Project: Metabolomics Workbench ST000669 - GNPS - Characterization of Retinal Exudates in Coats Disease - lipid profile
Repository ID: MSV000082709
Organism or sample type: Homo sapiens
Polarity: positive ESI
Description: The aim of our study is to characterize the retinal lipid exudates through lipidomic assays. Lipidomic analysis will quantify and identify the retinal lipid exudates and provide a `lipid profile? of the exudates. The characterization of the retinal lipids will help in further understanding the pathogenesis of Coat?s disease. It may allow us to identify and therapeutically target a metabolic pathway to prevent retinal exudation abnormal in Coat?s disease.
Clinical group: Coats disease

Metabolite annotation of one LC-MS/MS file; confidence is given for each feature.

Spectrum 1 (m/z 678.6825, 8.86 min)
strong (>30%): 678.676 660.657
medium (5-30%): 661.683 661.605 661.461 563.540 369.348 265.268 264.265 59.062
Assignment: Unknown.

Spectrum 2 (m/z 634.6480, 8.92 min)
strong (>30%): 634.646 [C42H84NO2+ (precursor)]
medium (5-30%): 616.636 [C42H82NO+ (H2O lost)] 268.299 [C18H38N+]
weak (<5%): 429.375 366.369 286.308 266.280 265.264 264.271
Assignment: C42H84NO2+; most likely C42H83NO2 as [M+H]+. No structure assigned. Confidence 0.97.
Structure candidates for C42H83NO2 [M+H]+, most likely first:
  N-[(2S,3R)-3-hydroxyoctadecan-2-yl]tetracos-15-enamide, CCCCCCCCC=CCCCCCCCCCCCCCC(=O)NC(C)C(O)CCCCCCCCCCCCCCC: 0.30
  CCCCCCCCC=CCCCCCCCCCCCCCC(=O)NCCCCCCCCCCCCCCCCCCO (in silico): 0.03
  other: 0.67

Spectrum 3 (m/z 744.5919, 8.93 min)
strong (>30%): 744.583 [C42H83NO7P+ (precursor)] 369.351 [C27H45+]
medium (5-30%): 727.603 727.560 [C42H80O7P+ (NH3 lost)] 197.078 184.072 [C5H15NO4P+]
weak (<5%): 727.527 709.605 695.536 [C41H76O6P+ (CH7NO lost)] 629.515
Assignment: [M+H]+ of PC O-34:2, C42H82NO7P (rule-based lipid annotation).

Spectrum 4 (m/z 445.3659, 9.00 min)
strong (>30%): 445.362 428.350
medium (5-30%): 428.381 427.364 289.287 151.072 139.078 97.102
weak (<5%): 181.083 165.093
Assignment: No confident match or formula.

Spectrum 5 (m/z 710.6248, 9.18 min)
strong (>30%): 710.622 [C43H84NO6+ (precursor)]
medium (5-30%): 577.512 549.467 521.455 [C33H61O4+] 493.427 [C31H57O4+] 465.393 [C29H53O4+] 437.360 [C27H49O4+] 411.346 [C25H47O4+]
weak (<5%): 549.491 369.350 [C27H45+]
Assignment: Formula only (level 4): ion C43H84NO6+; adduct uncertain.

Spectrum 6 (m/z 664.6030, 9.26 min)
strong (>30%): 369.351 [C27H45+]
medium (5-30%): 647.576 [C45H75O2+ (NH3 lost)] 646.644 384.334 383.332 [C27H43O+] 367.336 [C27H43+] 264.269 [C18H34N+]
weak (<5%): 628.634 161.133
Assignment: Level 3: CE 18:3 | C45H74O2 | [M+NH4]+.

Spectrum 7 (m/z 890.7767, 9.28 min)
strong (>30%): 890.773 [C55H104NO7+ (precursor)] 855.740 [C55H99O6+ (H2O + NH3 lost)]
medium (5-30%): 837.725 599.502 577.515 [C37H69O4+] 573.484 [C37H65O4+] 261.222 [C18H29O+]
weak (<5%): 873.733 575.499
Assignment: C55H104NO7+; most likely C55H100O7 as [M+NH4]+. No structure assigned. Likely class: Glycerolipids. Confidence 0.99.

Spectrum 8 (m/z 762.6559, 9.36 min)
strong (>30%): 680.617 [C42H82NO5+ (C5H6O lost)] 575.497 489.394 [C31H53O4+] 465.394 [C29H53O4+] 184.073 [C9H12O4+•]
medium (5-30%): 601.516 [C39H69O4+] 573.487 [C37H65O4+] 491.408 [C31H55O4+] 467.405 463.378 [C29H51O4+]
Assignment: Level 4: C47H88NO6+.

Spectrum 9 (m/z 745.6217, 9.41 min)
strong (>30%): 745.618 [C49H81N2O3+ (precursor)]
medium (5-30%): 88.113 [C5H14N+] 59.063
weak (<5%): 630.552 184.073
Assignment: The ion is C49H81N2O3+. This ion alone may not settle the call. Confidence 0.92.

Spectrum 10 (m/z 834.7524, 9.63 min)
strong (>30%): 817.693 603.529 575.500 [C37H67O4+] 523.473 [C33H63O4+] 184.074 [C9H12O4+•] 88.113 [C5H14N+]
medium (5-30%): 775.582 775.518 747.633 369.353 [C27H45+]
Assignment: Level 4: C52H100NO6+.

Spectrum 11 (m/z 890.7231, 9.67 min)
strong (>30%): 890.721 [C57H96NO6+ (precursor)]
medium (5-30%): 873.734 623.497 617.512 [C39H69O5+] 591.493 577.515 [C37H69O4+] 569.455 [C37H61O4+]
weak (<5%): 589.480 [C37H65O5+] 571.465 545.454 [C35H61O4+]
Assignment: Lipid: TG 54:9 (C57H92O6, [M+NH4]+).

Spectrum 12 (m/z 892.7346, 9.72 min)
strong (>30%): 892.732 [C57H98NO6+ (precursor)]
medium (5-30%): 875.706 [C57H95O6+ (NH3 lost)] 597.485 [C39H65O4+] 595.469 [C39H63O4+] 573.483 [C37H65O4+] 571.469 [C37H63O4+]
weak (<5%): 857.718 [C57H95NO4+•] 625.517 [C41H69O4+] 619.528 [C39H71O5+] 429.372 [C29H49O2+]
Assignment: The ion is C57H98NO6+. Likely class: Glycerolipids. Confidence 1.00.

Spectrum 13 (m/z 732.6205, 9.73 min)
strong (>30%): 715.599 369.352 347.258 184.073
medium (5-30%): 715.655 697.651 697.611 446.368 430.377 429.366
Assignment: Unknown.

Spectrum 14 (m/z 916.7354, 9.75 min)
strong (>30%): 916.737 [C59H98NO6+ (precursor)]
medium (5-30%): 899.746 617.513 [C39H69O5+] 595.472 [C39H63O4+] 571.469 [C37H63O4+]
weak (<5%): 649.519 [C43H69O4+] 615.496 [C39H67O5+] 605.548 [C39H73O4+] 603.528 597.487 [C39H65O4+]
Assignment: Lipid: TG 56:10 (C59H94O6, [M+NH4]+).

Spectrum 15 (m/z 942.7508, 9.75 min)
strong (>30%): 942.748 [C61H100NO6+ (precursor)]
medium (5-30%): 925.725 [C61H97O6+ (NH3 lost)] 623.500 [C41H67O4+] 621.486 [C41H65O4+] 597.486 [C39H65O4+]
weak (<5%): 907.773 671.500 [C45H67O4+] 645.482 643.525 [C41H71O5+] 337.272 [C21H37O3+]
Assignment: [M+NH4]+ of TG 58:11, C61H96O6 (rule-based lipid annotation).

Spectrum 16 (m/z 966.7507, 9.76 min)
strong (>30%): 966.753 [C63H100NO6+ (precursor)]
medium (5-30%): 949.778 621.485 [C41H65O4+]
weak (<5%): 949.715 931.770 667.525 [C43H71O5+] 645.487 [C43H65O4+] 605.546 [C39H73O4+] 603.533 [C39H71O4+] 601.514 [C39H69O4+]
Assignment: Lipid: TG 60:13 (C63H96O6, [M+NH4]+).

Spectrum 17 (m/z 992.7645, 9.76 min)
strong (>30%): 992.764 [C65H102NO6+ (precursor)]
medium (5-30%): 975.739 [C65H99O6+ (NH3 lost)] 671.501 [C45H67O4+] 647.501 [C43H67O4+]
weak (<5%): 695.503 [C47H67O4+] 673.516 [C45H69O4+] 385.273 [C25H37O3+] 361.273 [C23H37O3+] 269.227 [C20H29+] 203.180 [C15H23+]
Assignment: Lipid: TG 62:14 (C65H98O6, [M+NH4]+).

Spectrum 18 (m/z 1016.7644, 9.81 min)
strong (>30%): 1016.768 [C67H102NO6+ (precursor)]
medium (5-30%): 999.794 695.498 [C47H67O4+] 671.502 [C45H67O4+]
weak (<5%): 999.744 [C67H99O6+ (NH3 lost)] 997.706 695.453 655.561 [C43H75O4+] 385.274 [C25H37O3+] 311.234 [C22H31O+]
Assignment: C67H102NO6+; most likely C67H98O6 as [M+NH4]+. No structure assigned. Likely class: Glycerolipids. Confidence 0.92.

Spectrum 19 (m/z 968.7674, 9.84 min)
strong (>30%): 968.762 [C63H102NO6+ (precursor)] 647.500 [C43H67O4+]
medium (5-30%): 951.738 [C63H99O6+ (NH3 lost)] 671.501 [C45H67O4+] 623.500 [C41H67O4+] 337.273 [C21H37O3+]
weak (<5%): 649.515 [C43H69O4+] 287.237 [C20H31O+] 269.226 [C20H29+] 203.179 [C15H23+]
Assignment: [M+NH4]+ of TG 60:12, C63H98O6 (rule-based lipid annotation).

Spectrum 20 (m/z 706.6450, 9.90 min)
strong (>30%): 689.710 689.580 409.379 369.350 [C27H45+] 184.072
medium (5-30%): 370.354 367.331 303.226 298.271 285.259 [C21H33+]
Assignment: CE 21:3, C48H80O2, [M+NH4]+; cholesteryl ester by its class-specific fragments.

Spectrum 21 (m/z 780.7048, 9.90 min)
strong (>30%): 780.701 [C48H94NO6+ (precursor)]
medium (5-30%): 577.513 563.498 549.483 [C35H65O4+] 535.471 [C34H63O4+] 521.457 [C33H61O4+] 509.454 [C32H61O4+] 507.437 [C32H59O4+] 495.440 [C31H59O4+] 481.426 [C30H57O4+]
Assignment: Lipid: TG 45:1 (C48H90O6, [M+NH4]+).

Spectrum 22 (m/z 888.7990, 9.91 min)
strong (>30%): 577.515 [C37H69O4+]
medium (5-30%): 871.729 601.519 [C39H69O4+] 575.501 [C37H67O4+] 88.113
weak (<5%): 615.500 603.533 [C39H71O4+]
Assignment: The ion is C56H106NO6+. Confidence 0.91.

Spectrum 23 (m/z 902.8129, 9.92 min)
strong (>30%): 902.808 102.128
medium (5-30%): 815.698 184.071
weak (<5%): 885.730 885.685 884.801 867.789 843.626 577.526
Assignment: No annotation.

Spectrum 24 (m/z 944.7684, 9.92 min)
strong (>30%): 944.762 [C61H102NO6+ (precursor)] 623.500 [C41H67O4+]
medium (5-30%): 927.741 [C61H99O6+ (NH3 lost)] 647.501 [C43H67O4+] 625.517 [C41H69O4+] 599.501 [C39H67O4+] 337.274 [C21H37O3+]
weak (<5%): 621.486 [C41H65O4+] 287.237 [C20H31O+] 269.226 [C20H29+]
Assignment: Level 3: TG 58:10 | C61H98O6 | [M+NH4]+. Sum composition; the individual chains are not resolved.

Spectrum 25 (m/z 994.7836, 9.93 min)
strong (>30%): 994.777 [C65H104NO6+ (precursor)]
medium (5-30%): 977.757 [C65H101O6+ (NH3 lost)] 673.516 [C45H69O4+] 671.502 [C45H67O4+] 649.517 [C43H69O4+]
weak (<5%): 675.530 [C45H71O4+] 647.501 [C43H67O4+] 363.289 [C23H39O3+] 269.227 [C20H29+] 203.179 [C15H23+]
Assignment: Level 3: TG 62:13 | C65H100O6 | [M+NH4]+.

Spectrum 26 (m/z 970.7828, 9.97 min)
strong (>30%): 970.776 [C63H104NO6+ (precursor)] 625.516 [C41H69O4+]
medium (5-30%): 953.754 [C63H101O6+ (NH3 lost)] 673.517 [C45H69O4+] 649.516 [C43H69O4+] 647.501 [C43H67O4+] 623.502 [C41H67O4+]
weak (<5%): 651.532 [C43H71O4+] 363.289 [C23H39O3+] 311.237 [C22H31O+]
Assignment: [M+NH4]+ of TG 60:11, C63H100O6 (rule-based lipid annotation).

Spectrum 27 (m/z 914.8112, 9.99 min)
strong (>30%): 603.533 [C39H71O4+]
medium (5-30%): 897.750 615.491 601.518 [C39H69O4+] 88.113
Assignment: The ion is C58H108NO6+. Likely class: Glycerolipids. Confidence 0.99.

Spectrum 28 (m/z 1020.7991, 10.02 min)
strong (>30%): 1020.793 [C67H106NO6+ (precursor)]
medium (5-30%): 1003.767 [C67H103O6+ (NH3 lost)] 699.532 [C47H71O4+] 675.531 [C45H71O4+] 671.499 [C45H67O4+]
weak (<5%): 673.516 [C45H69O4+] 389.304 [C25H41O3+] 311.236 [C22H31O+] 269.226 [C20H29+] 203.179 [C15H23+]
Assignment: C67H106NO6+; most likely C67H102O6 as [M+NH4]+. No structure assigned. Likely class: Glycerolipids. Confidence 0.96.

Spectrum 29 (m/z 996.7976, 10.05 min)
strong (>30%): 996.793 [C65H106NO6+ (precursor)] 675.532 [C45H71O4+]
medium (5-30%): 979.772 [C65H103O6+ (NH3 lost)] 673.517 [C45H69O4+] 651.532 [C43H71O4+] 649.518 [C43H69O4+] 647.502 [C43H67O4+]
weak (<5%): 699.536 [C47H71O4+] 389.306 [C25H41O3+] 203.180 [C15H23+]
Assignment: triacylglycerol; TG 62:12; C65H102O6; [M+NH4]+.

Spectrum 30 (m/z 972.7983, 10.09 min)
strong (>30%): 972.789 [C63H106NO6+ (precursor)] 651.529
medium (5-30%): 955.768 [C63H103O6+ (NH3 lost)] 675.530 [C45H71O4+] 649.514 [C43H69O4+] 627.527 625.515 [C41H69O4+] 623.499 [C41H67O4+]
weak (<5%): 337.273 [C21H37O3+] 287.236 [C20H31O+]
Assignment: [M+NH4]+ of TG 60:10, C63H102O6 (rule-based lipid annotation).

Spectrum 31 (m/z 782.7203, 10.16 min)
strong (>30%): 782.717 [C48H96NO6+ (precursor)] 537.484 [C34H65O4+] 523.471 [C33H63O4+] 509.455 [C32H61O4+]
medium (5-30%): 565.514 551.501 [C35H67O4+] 495.438 [C31H59O4+] 481.424 [C30H57O4+] 184.074
weak (<5%): 593.545
Assignment: Level 3: TG 45:0 | C48H92O6 | [M+NH4]+.

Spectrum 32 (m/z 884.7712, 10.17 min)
strong (>30%): 884.763 [C56H102NO6+ (precursor)]
medium (5-30%): 867.738 [C56H99O6+ (NH3 lost)] 866.823 625.515 [C41H69O4+] 599.501 [C39H67O4+] 589.516 [C38H69O4+] 587.499 [C38H67O4+] 563.500 [C36H67O4+]
weak (<5%): 585.484 [C38H65O4+] 561.485 [C36H65O4+]
Assignment: Lipid: TG 53:5 (C56H98O6, [M+NH4]+).

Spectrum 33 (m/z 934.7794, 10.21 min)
strong (>30%): 934.778 [C60H104NO6+ (precursor)]
medium (5-30%): 917.744 916.848 613.515 [C40H69O4+] 589.512
weak (<5%): 649.515 [C43H69O4+] 647.500 [C43H67O4+] 637.521 [C42H69O4+] 612.599 587.499 [C38H67O4+]
Assignment: The ion is best explained as C60H104NO6+.

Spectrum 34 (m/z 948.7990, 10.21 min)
strong (>30%): 948.789 [C61H106NO6+ (precursor)] 931.766 627.529 625.515 [C41H69O4+]
medium (5-30%): 675.532 [C45H71O4+] 651.530 [C43H71O4+] 649.515 [C43H69O4+] 623.500 [C41H67O4+] 601.515 [C39H69O4+] 599.500 [C39H67O4+]
Assignment: Formula only (level 4): ion C61H106NO6+; adduct uncertain.

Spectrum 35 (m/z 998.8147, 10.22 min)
strong (>30%): 998.805 [C65H108NO6+ (precursor)]
medium (5-30%): 981.787 [C65H105O6+ (NH3 lost)] 699.531 [C47H71O4+] 677.546 [C45H73O4+] 675.531 [C45H71O4+] 653.547 [C43H73O4+] 651.531 [C43H71O4+] 649.516 [C43H69O4+]
weak (<5%): 673.514 [C45H69O4+] 203.179 [C15H23+]
Assignment: triacylglycerol; TG 62:11; C65H104O6; [M+NH4]+. Only the total of carbons and double bonds is known.

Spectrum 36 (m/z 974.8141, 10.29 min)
strong (>30%): 974.804 [C63H108NO6+ (precursor)] 957.783 [C63H105O6+ (NH3 lost)] 653.545 [C43H73O4+]
medium (5-30%): 677.546 [C45H73O4+] 675.531 [C45H71O4+] 651.531 [C43H71O4+] 629.543 627.532 [C41H71O4+] 625.515 [C41H69O4+] 339.289 [C21H39O3+]
Assignment: Level 3: TG 60:9 | C63H104O6 | [M+NH4]+.

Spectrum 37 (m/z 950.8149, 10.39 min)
strong (>30%): 950.805 [C61H108NO6+ (precursor)] 933.783 [C61H105O6+ (NH3 lost)] 651.530 [C43H71O4+] 627.530 [C41H71O4+] 601.515 [C39H69O4+]
medium (5-30%): 677.547 [C45H73O4+] 653.546 [C43H73O4+] 629.545 [C41H73O4+] 625.516 [C41H69O4+] 603.530 [C39H71O4+]
Assignment: Level 3: TG 58:7 | C61H104O6 | [M+NH4]+. Sum composition; the individual chains are not resolved.

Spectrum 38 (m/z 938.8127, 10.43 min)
strong (>30%): 938.811 [C60H108NO6+ (precursor)]
medium (5-30%): 921.783 [C60H105O6+ (NH3 lost)] 651.532 [C43H71O4+] 641.545 639.534 [C42H71O4+] 615.531 [C40H71O4+] 589.516 [C38H69O4+]
weak (<5%): 653.546 [C43H73O4+] 625.519 [C41H69O4+] 591.530 [C38H71O4+]
Assignment: Lipid: TG 57:6 (C60H104O6, [M+NH4]+).
